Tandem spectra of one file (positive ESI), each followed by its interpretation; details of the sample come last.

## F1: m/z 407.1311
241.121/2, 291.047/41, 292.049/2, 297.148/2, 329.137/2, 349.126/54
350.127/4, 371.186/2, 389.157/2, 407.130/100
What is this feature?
Ion C18H24NaO9+, likely [M+Na]+ of C18H24O9; structure open. Observed at 630 s.
Annotated peaks: m/z 407.130 C18H24NaO9+ (precursor); m/z 349.126 C16H22NaO7+; m/z 291.047 C12H12NaO7+

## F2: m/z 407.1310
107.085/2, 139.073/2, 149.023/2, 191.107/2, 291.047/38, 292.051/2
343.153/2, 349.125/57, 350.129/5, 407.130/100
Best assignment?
Ion C18H24NaO9+, likely [M+Na]+ of C18H24O9; structure open. Observed at 631 s.
Annotated peaks: m/z 407.130 C18H24NaO9+ (precursor); m/z 349.125 C16H22NaO7+; m/z 291.047 C12H12NaO7+

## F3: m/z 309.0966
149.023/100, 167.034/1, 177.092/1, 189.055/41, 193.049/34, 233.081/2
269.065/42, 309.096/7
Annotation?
Composition C15H17O7+; not identified further. Observed at 631 s.
Annotated peaks: m/z 309.096 C15H17O7+ (precursor); m/z 269.065 C12H13O7+; m/z 193.049 C10H9O4+; m/z 189.055 C11H9O3+; m/z 149.023 C8H5O3+

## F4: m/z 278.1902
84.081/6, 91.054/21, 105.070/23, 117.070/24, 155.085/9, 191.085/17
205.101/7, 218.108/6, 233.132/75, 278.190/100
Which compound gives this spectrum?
Putatively Amitriptyline (C20H23N, [M+H]+): C1Cc2ccccc2C(=CCCN(C)C)c2ccccc21 Regioisomers cannot be ruled out by MS2. Observed at 636 s.
Annotated peaks: m/z 278.190 C20H24N+ (precursor); m/z 233.132 C18H17+; m/z 205.101 C16H13+; m/z 191.085 C15H11+; m/z 155.085 C12H11+; m/z 117.070 C9H9+; m/z 105.070 C8H9+; m/z 91.054 C7H7+ benzyl/tropylium; m/z 84.081 C5H10N+

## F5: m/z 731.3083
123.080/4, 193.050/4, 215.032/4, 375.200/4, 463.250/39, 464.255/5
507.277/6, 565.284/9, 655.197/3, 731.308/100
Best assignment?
Not annotated. Observed at 637 s.

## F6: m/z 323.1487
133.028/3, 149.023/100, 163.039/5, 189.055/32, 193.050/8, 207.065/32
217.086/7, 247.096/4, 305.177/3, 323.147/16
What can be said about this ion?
Composition C17H23O6+; not identified further. Observed at 640 s.
Annotated peaks: m/z 323.147 C17H23O6+ (precursor); m/z 217.086 C13H13O3+; m/z 207.065 C11H11O4+; m/z 193.050 C10H9O4+; m/z 189.055 C11H9O3+; m/z 163.039 C9H7O3+; m/z 149.023 C8H5O3+

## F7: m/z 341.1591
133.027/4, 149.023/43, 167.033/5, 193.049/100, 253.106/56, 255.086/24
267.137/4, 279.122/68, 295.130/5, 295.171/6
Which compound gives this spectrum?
Ion C17H25O7+, likely [M+H]+ of C17H24O7; structure open. Likely class: Benzene and substituted derivatives. Observed at 643 s.
Annotated peaks: m/z 279.122 C15H19O5+; m/z 255.086 C12H15O6+; m/z 253.106 C13H17O5+; m/z 193.049 C10H9O4+; m/z 167.033 C8H7O4+; m/z 149.023 C8H5O3+; m/z 133.027 C8H5O2+

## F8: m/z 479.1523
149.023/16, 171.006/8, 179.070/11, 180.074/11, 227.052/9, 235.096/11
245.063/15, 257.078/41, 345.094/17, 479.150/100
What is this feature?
Ion C21H28NaO11+, likely [M+Na]+ of C21H28O11; structure open. Observed at 648 s.
Annotated peaks: m/z 479.150 C21H28NaO11+ (precursor); m/z 345.094 C16H18NaO7+; m/z 257.078 C13H14NaO4+; m/z 245.063 C8H14NaO7+; m/z 235.096 C13H15O4+; m/z 227.052 C8H12NaO6+; m/z 179.070 C10H11O3+; m/z 149.023 C8H5O3+

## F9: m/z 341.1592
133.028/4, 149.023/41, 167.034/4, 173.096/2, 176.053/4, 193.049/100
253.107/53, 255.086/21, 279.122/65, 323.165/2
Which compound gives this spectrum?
Ion C17H25O7+, likely [M+H]+ of C17H24O7; structure open. Observed at 653 s.
Annotated peaks: m/z 279.122 C15H19O5+; m/z 255.086 C12H15O6+; m/z 253.107 C13H17O5+; m/z 193.049 C10H9O4+; m/z 167.034 C8H7O4+; m/z 149.023 C8H5O3+

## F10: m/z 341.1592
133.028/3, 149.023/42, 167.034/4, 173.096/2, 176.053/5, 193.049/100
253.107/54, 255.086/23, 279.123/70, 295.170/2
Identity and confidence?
Ion C17H25O7+, likely [M+H]+ of C17H24O7; structure open. Observed at 654 s.
Annotated peaks: m/z 279.123 C15H19O5+; m/z 255.086 C12H15O6+; m/z 253.107 C13H17O5+; m/z 193.049 C10H9O4+; m/z 167.034 C8H7O4+; m/z 149.023 C8H5O3+

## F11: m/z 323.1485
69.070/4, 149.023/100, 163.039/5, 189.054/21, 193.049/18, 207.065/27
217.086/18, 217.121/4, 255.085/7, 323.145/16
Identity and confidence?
Composition C17H23O6+; not identified further. Observed at 656 s.
Annotated peaks: m/z 323.145 C17H23O6+ (precursor); m/z 255.085 C12H15O6+; m/z 217.086 C13H13O3+; m/z 207.065 C11H11O4+; m/z 193.049 C10H9O4+; m/z 189.054 C11H9O3+; m/z 163.039 C9H7O3+; m/z 149.023 C8H5O3+; m/z 69.070 C5H9+

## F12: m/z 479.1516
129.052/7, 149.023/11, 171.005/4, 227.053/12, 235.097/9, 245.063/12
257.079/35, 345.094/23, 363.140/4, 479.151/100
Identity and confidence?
Ion C21H28NaO11+, likely [M+Na]+ of C21H28O11; structure open. Observed at 657 s.
Annotated peaks: m/z 479.151 C21H28NaO11+ (precursor); m/z 363.140 C17H24NaO7+; m/z 345.094 C16H18NaO7+; m/z 257.079 C13H14NaO4+; m/z 245.063 C8H14NaO7+; m/z 235.097 C13H15O4+; m/z 227.053 C8H12NaO6+; m/z 149.023 C8H5O3+; m/z 129.052 C4H10NaO3+

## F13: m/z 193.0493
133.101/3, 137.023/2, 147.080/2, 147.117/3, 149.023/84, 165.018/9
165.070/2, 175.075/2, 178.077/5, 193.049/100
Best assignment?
Composition C10H9O4+; not identified further. Observed at 663 s.
Chance of each structure: 4-[(2-hydroxyethoxy)carbonyl]benzoic acid, O=C(O)c1ccc(C(=O)OCCO)cc1 as [M+H-H2O]+, p=0.14; 3,4-dihydro-2,5-benzodioxocine-1,6-dione, O=C1OCCOC(=O)c2ccccc21 as [M+H]+, p=0.09; 3,6-dioxabicyclo[6.3.1]dodeca-1(12),8,10-triene-2,7-dione, O=C1OCCOC(=O)c2cccc1c2 as [M+H]+, p=0.07; 3,6-dioxabicyclo[6.2.2]dodeca-1(10),8,11-triene-2,7-dione, O=C1OCCOC(=O)c2ccc1cc2 as [M+H]+, p=0.05; other, p=0.65
Annotated peaks: m/z 193.049 C10H9O4+ (precursor); m/z 165.018 C8H5O4+; m/z 149.023 C8H5O3+

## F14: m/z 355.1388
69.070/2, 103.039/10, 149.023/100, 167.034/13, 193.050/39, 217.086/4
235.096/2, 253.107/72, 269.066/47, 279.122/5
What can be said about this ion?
Ion C17H23O8+, likely [M+H]+ of C17H22O8; structure open. Observed at 668 s.
Annotated peaks: m/z 279.122 C15H19O5+; m/z 269.066 C12H13O7+; m/z 253.107 C13H17O5+; m/z 217.086 C13H13O3+; m/z 193.050 C10H9O4+; m/z 167.034 C8H7O4+; m/z 149.023 C8H5O3+; m/z 103.039 C4H7O3+

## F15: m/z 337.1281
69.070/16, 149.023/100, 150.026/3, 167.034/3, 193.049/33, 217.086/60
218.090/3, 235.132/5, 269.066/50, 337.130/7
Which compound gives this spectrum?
Ion C17H21O7+, likely [M+H]+ of C17H20O7; structure open. Observed at 670 s.
Annotated peaks: m/z 337.130 C17H21O7+ (precursor); m/z 269.066 C12H13O7+; m/z 235.132 C14H19O3+; m/z 217.086 C13H13O3+; m/z 193.049 C10H9O4+; m/z 149.023 C8H5O3+; m/z 69.070 C5H9+

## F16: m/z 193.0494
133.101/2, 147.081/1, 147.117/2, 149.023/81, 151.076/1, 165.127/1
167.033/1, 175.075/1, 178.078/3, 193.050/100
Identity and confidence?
Composition C10H9O4+; not identified further. Observed at 671 s.
Chance of each structure: 4-[(2-hydroxyethoxy)carbonyl]benzoic acid, O=C(O)c1ccc(C(=O)OCCO)cc1 as [M+H-H2O]+, p=0.14; 3,4-dihydro-2,5-benzodioxocine-1,6-dione, O=C1OCCOC(=O)c2ccccc21 as [M+H]+, p=0.09; 3,6-dioxabicyclo[6.3.1]dodeca-1(12),8,10-triene-2,7-dione, O=C1OCCOC(=O)c2cccc1c2 as [M+H]+, p=0.07; 3,6-dioxabicyclo[6.2.2]dodeca-1(10),8,11-triene-2,7-dione, O=C1OCCOC(=O)c2ccc1cc2 as [M+H]+, p=0.05; other, p=0.65
Annotated peaks: m/z 193.050 C10H9O4+ (precursor); m/z 149.023 C8H5O3+

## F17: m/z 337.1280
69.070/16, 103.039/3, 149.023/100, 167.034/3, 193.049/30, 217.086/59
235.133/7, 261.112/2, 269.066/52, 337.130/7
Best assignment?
Composition C17H21O7+; not identified further. Likely class: Benzene and substituted derivatives. Observed at 672 s.
Annotated peaks: m/z 337.130 C17H21O7+ (precursor); m/z 269.066 C12H13O7+; m/z 235.133 C14H19O3+; m/z 217.086 C13H13O3+; m/z 193.049 C10H9O4+; m/z 149.023 C8H5O3+; m/z 69.070 C5H9+

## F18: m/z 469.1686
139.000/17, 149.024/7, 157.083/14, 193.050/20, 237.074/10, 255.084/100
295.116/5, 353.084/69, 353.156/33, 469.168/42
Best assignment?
Ion C20H30NaO11+, likely [M+Na]+ of C20H30O11; structure open. Likely class: Carboxylic acids and derivatives. Observed at 676 s.
Annotated peaks: m/z 469.168 C20H30NaO11+ (precursor); m/z 353.156 C16H26NaO7+; m/z 353.084 C14H18NaO9+; m/z 295.116 C15H19O6+; m/z 255.084 C10H16NaO6+; m/z 237.074 C10H14NaO5+; m/z 193.050 C10H9O4+; m/z 157.083 C6H14NaO3+; m/z 149.024 C8H5O3+; m/z 139.000 C4H4NaO4+

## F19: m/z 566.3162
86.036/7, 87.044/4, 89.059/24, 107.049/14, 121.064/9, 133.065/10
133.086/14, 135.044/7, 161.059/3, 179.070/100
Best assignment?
Ion C26H48NO12+, likely [M+NH4]+ of C26H44O12; structure open. Likely class: Benzene and substituted derivatives. Observed at 679 s.
Chance of each structure for C26H44O12 [M+NH4]+: O=C(COc1ccccc1)OCCOCCOCCOCCOCCOCCOCCOCCOCCO (in silico), p=0.16; other, p=0.84
Annotated peaks: m/z 179.070 C10H11O3+; m/z 135.044 C8H7O2+; m/z 133.086 C6H13O3+; m/z 133.065 C9H9O+; m/z 121.064 C8H9O+; m/z 107.049 C7H7O+; m/z 89.059 C4H9O2+; m/z 87.044 C4H7O2+

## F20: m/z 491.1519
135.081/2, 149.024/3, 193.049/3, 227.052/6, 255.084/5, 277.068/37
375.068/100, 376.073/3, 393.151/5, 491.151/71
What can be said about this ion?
Ion C22H28NaO11+, likely [M+Na]+ of C22H28O11; structure open. Observed at 681 s.
Annotated peaks: m/z 491.151 C22H28NaO11+ (precursor); m/z 393.151 C18H26NaO8+; m/z 375.068 C16H16NaO9+; m/z 277.068 C12H14NaO6+; m/z 255.084 C10H16NaO6+; m/z 227.052 C8H12NaO6+

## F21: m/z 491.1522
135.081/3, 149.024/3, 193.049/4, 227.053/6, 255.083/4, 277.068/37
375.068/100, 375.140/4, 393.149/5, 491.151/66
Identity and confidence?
Ion C22H28NaO11+, likely [M+Na]+ of C22H28O11; structure open. Observed at 682 s.
Annotated peaks: m/z 491.151 C22H28NaO11+ (precursor); m/z 375.140 C18H24NaO7+; m/z 375.068 C16H16NaO9+; m/z 277.068 C12H14NaO6+; m/z 255.083 C10H16NaO6+; m/z 227.053 C8H12NaO6+

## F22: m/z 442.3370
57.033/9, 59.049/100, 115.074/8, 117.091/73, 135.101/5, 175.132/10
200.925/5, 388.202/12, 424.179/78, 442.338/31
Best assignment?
[M+NH4]+ of C21H44O8: PPG (7), CC(O)COC(C)COC(C)COC(C)COC(C)COC(C)COC(C)CO. Observed at 686 s.
Chance of each structure for C21H44O8 [M+NH4]+: PPG (7), CC(O)COC(C)COC(C)COC(C)COC(C)COC(C)COC(C)CO, p=0.92; other, p=0.08
Annotated peaks: m/z 442.338 C21H48NO8+ (precursor); m/z 175.132 C9H19O3+; m/z 135.101 C6H15O3+; m/z 117.091 C6H13O2+; m/z 115.074 C6H11O2+; m/z 59.049 C3H7O+; m/z 57.033 C3H5O+

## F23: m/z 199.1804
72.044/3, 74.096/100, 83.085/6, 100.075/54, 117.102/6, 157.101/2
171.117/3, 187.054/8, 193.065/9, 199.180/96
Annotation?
Ion C11H23N2O+, likely [M+H]+ of C11H22N2O; structure open. Likely class: Organic carbonic acids and derivatives. Observed at 689 s.
Chance of each structure for C11H22N2O [M+H]+: 3-cyclohexyl-1,1-diethylurea, CCN(CC)C(=O)NC1CCCCC1, p=0.46; other, p=0.54
Annotated peaks: m/z 199.180 C11H23N2O+ (precursor); m/z 117.102 C5H13N2O+; m/z 100.075 C5H10NO+; m/z 83.085 C6H11+; m/z 74.096 C4H12N+

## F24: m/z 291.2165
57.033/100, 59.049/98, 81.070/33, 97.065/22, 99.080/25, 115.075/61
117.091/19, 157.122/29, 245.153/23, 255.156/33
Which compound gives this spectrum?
Ion C15H31O5+, likely [M+H]+ of C15H30O5; structure open. Observed at 690 s.
Chance of each structure: C=CCOCC(C)OCC(C)OCC(C)OCC(C)O as [M+H]+, p=0.24; 2-[2-[2-(2-prop-2-enoxypropoxy)propoxy]propoxy]propan-1-ol, C=CCOC(C)COC(C)COC(C)COC(C)CO as [M+H]+, p=0.08; PPG (5), CC(O)COC(C)COC(C)COC(C)COC(C)CO as [M+H-H2O]+, p=0.04; other, p=0.64
Annotated peaks: m/z 157.122 C9H17O2+; m/z 117.091 C6H13O2+; m/z 115.075 C6H11O2+; m/z 99.080 C6H11O+; m/z 97.065 C6H9O+; m/z 81.070 C6H9+; m/z 59.049 C3H7O+; m/z 57.033 C3H5O+

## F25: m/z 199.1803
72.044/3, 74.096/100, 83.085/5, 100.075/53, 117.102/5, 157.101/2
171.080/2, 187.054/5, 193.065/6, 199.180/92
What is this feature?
Ion C11H23N2O+, likely [M+H]+ of C11H22N2O; structure open. Observed at 690 s.
Chance of each structure for C11H22N2O [M+H]+: 3-cyclohexyl-1,1-diethylurea, CCN(CC)C(=O)NC1CCCCC1, p=0.20; other, p=0.80
Annotated peaks: m/z 199.180 C11H23N2O+ (precursor); m/z 117.102 C5H13N2O+; m/z 100.075 C5H10NO+; m/z 83.085 C6H11+; m/z 74.096 C4H12N+

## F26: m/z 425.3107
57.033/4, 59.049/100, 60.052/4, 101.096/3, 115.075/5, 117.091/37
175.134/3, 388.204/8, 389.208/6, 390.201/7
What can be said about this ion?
[M+H]+, C21H44O8, CC(O)COC(C)COC(C)COC(C)COC(C)COC(C)COC(C)CO, PPG (7) [level 2]. Observed at 692 s.
Annotated peaks: m/z 117.091 C6H13O2+; m/z 115.075 C6H11O2+; m/z 59.049 C3H7O+; m/z 57.033 C3H5O+

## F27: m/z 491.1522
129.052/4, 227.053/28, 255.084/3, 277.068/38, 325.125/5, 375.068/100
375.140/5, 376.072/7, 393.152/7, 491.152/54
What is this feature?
Ion C22H28NaO11+, likely [M+Na]+ of C22H28O11; structure open. Observed at 692 s.
Annotated peaks: m/z 491.152 C22H28NaO11+ (precursor); m/z 375.140 C18H24NaO7+; m/z 375.068 C16H16NaO9+; m/z 325.125 C14H22NaO7+; m/z 277.068 C12H14NaO6+; m/z 227.053 C8H12NaO6+

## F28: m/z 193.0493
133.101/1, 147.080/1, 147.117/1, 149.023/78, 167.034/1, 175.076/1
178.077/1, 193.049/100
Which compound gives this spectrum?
Composition C10H9O4+; not identified further. Observed at 695 s.
Annotated peaks: m/z 193.049 C10H9O4+ (precursor); m/z 149.023 C8H5O3+

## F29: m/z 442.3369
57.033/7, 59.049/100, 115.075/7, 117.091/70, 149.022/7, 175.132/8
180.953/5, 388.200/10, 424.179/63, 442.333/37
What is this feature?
[M+NH4]+ of C21H44O8: PPG (7), CC(O)COC(C)COC(C)COC(C)COC(C)COC(C)COC(C)CO. Likely class: Organooxygen compounds. Observed at 696 s.
Chance of each structure for C21H44O8 [M+NH4]+: PPG (7), CC(O)COC(C)COC(C)COC(C)COC(C)COC(C)COC(C)CO, p=0.92; other, p=0.08
Annotated peaks: m/z 442.333 C21H48NO8+ (precursor); m/z 175.132 C9H19O3+; m/z 117.091 C6H13O2+; m/z 115.075 C6H11O2+; m/z 59.049 C3H7O+; m/z 57.033 C3H5O+

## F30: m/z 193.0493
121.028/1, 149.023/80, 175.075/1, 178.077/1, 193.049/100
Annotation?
Composition C10H9O4+; not identified further. Observed at 698 s.
Chance of each structure: 4-[(2-hydroxyethoxy)carbonyl]benzoic acid, O=C(O)c1ccc(C(=O)OCCO)cc1 as [M+H-H2O]+, p=0.14; 3,4-dihydro-2,5-benzodioxocine-1,6-dione, O=C1OCCOC(=O)c2ccccc21 as [M+H]+, p=0.09; 3,6-dioxabicyclo[6.3.1]dodeca-1(12),8,10-triene-2,7-dione, O=C1OCCOC(=O)c2cccc1c2 as [M+H]+, p=0.07; 3,6-dioxabicyclo[6.2.2]dodeca-1(10),8,11-triene-2,7-dione, O=C1OCCOC(=O)c2ccc1cc2 as [M+H]+, p=0.05; other, p=0.65
Annotated peaks: m/z 193.049 C10H9O4+ (precursor); m/z 149.023 C8H5O3+

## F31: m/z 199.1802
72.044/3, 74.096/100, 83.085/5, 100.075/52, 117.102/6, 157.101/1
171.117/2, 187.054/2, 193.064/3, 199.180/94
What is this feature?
Ion C11H23N2O+, likely [M+H]+ of C11H22N2O; structure open. Observed at 700 s.
Chance of each structure for C11H22N2O [M+H]+: 3-cyclohexyl-1,1-diethylurea, CCN(CC)C(=O)NC1CCCCC1, p=0.20; other, p=0.80
Annotated peaks: m/z 199.180 C11H23N2O+ (precursor); m/z 117.102 C5H13N2O+; m/z 100.075 C5H10NO+; m/z 83.085 C6H11+; m/z 74.096 C4H12N+

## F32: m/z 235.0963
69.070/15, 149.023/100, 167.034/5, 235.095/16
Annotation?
Composition C13H15O4+; not identified further. Observed at 701 s.
Chance of each structure for C13H14O4 [M+H]+: O=C1OCCCCCOC(=O)c2ccccc21, p=0.09; 4,4-dimethyl-3,5-dihydro-2,6-benzodioxonine-1,7-dione, CC1(C)COC(=O)c2ccccc2C(=O)OC1, p=0.05; CC1(C)COC(=O)c2cccc(c2)C(=O)OC1, p=0.04; other, p=0.82
Annotated peaks: m/z 235.095 C13H15O4+ (precursor); m/z 167.034 C8H7O4+; m/z 149.023 C8H5O3+; m/z 69.070 C5H9+

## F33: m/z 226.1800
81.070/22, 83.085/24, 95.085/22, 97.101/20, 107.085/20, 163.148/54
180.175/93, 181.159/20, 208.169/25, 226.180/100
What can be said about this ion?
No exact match. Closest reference: Brassylic acid, O=C(O)CCCCCCCCCCCC(=O)O ([M+H-H2O]+ 227.1642), shifted by -0.9840 (+HN -O). Ion formula C13H24NO2+. The link is tentative. Observed at 705 s.
Annotated peaks: m/z 226.180 C13H24NO2+ (precursor); m/z 208.169 C13H22NO+; m/z 181.159 C12H21O+; m/z 180.175 C12H22N+; m/z 163.148 C12H19+; m/z 107.085 C8H11+; m/z 97.101 C7H13+; m/z 95.085 C7H11+; m/z 83.085 C6H11+; m/z 81.070 C6H9+

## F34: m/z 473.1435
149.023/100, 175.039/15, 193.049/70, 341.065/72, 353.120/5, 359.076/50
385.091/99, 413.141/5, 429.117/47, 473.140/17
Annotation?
Composition C24H25O10+; not identified further. Observed at 710 s.
Annotated peaks: m/z 473.140 C24H25O10+ (precursor); m/z 429.117 C22H21O9+; m/z 385.091 C20H17O8+; m/z 359.076 C18H15O8+; m/z 341.065 C18H13O7+; m/z 193.049 C10H9O4+; m/z 175.039 C10H7O3+; m/z 149.023 C8H5O3+

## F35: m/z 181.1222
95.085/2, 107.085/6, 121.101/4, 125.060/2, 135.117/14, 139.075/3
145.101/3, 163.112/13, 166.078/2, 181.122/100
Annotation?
Level 2: Dihydroactinidiolide | C11H16O2 | [M+H]+ | CC1(C)CCCC2(C)OC(=O)C=C12. Observed at 714 s.
Annotated peaks: m/z 181.122 C11H17O2+ (precursor); m/z 163.112 C11H15O+; m/z 145.101 C11H13+; m/z 139.075 C8H11O2+; m/z 135.117 C10H15+; m/z 125.060 C7H9O2+; m/z 121.101 C9H13+; m/z 107.085 C8H11+; m/z 95.085 C7H11+

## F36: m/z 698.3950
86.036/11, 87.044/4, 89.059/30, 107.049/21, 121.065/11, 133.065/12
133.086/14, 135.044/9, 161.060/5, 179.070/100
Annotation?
Ion C32H60NO15+, likely [M+NH4]+ of C32H56O15; structure open. Observed at 716 s.
Chance of each structure for C32H56O15 [M+NH4]+: O=C(COc1ccccc1)OCCOCCOCCOCCOCCOCCOCCOCCOCCOCCOCCOCCO (in silico), p=0.19; other, p=0.81
Annotated peaks: m/z 179.070 C10H11O3+; m/z 161.060 C10H9O2+; m/z 135.044 C8H7O2+; m/z 133.086 C6H13O3+; m/z 133.065 C9H9O+; m/z 121.065 C8H9O+; m/z 107.049 C7H7O+; m/z 89.059 C4H9O2+; m/z 87.044 C4H7O2+

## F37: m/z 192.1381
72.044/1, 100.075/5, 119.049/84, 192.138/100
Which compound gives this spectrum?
Composition C12H18NO+; not identified further. Observed at 717 s.
Annotated peaks: m/z 192.138 C12H18NO+ (precursor); m/z 119.049 C8H7O+; m/z 100.075 C5H10NO+

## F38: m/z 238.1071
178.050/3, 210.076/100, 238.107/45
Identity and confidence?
Composition C12H16NO4+; not identified further. Observed at 718 s.
Chance of each structure for C12H15NO4 [M+H]+: 5-O-ethyl 3-O-methyl 2,6-dimethylpyridine-3,5-dicarboxylate, CCOC(=O)c1cc(C(=O)OC)c(C)nc1C, p=0.21; other, p=0.79
Annotated peaks: m/z 238.107 C12H16NO4+ (precursor); m/z 210.076 C10H12NO4+

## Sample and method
Source given for the study: environmental samples
MS platform: Q Exactive
Preparation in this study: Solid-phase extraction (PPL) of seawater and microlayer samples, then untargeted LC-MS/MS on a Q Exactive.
Extract: solid-phase extraction (PPL)
Setting: seaspray mesocosm
Material: dissolved organic matter
Study: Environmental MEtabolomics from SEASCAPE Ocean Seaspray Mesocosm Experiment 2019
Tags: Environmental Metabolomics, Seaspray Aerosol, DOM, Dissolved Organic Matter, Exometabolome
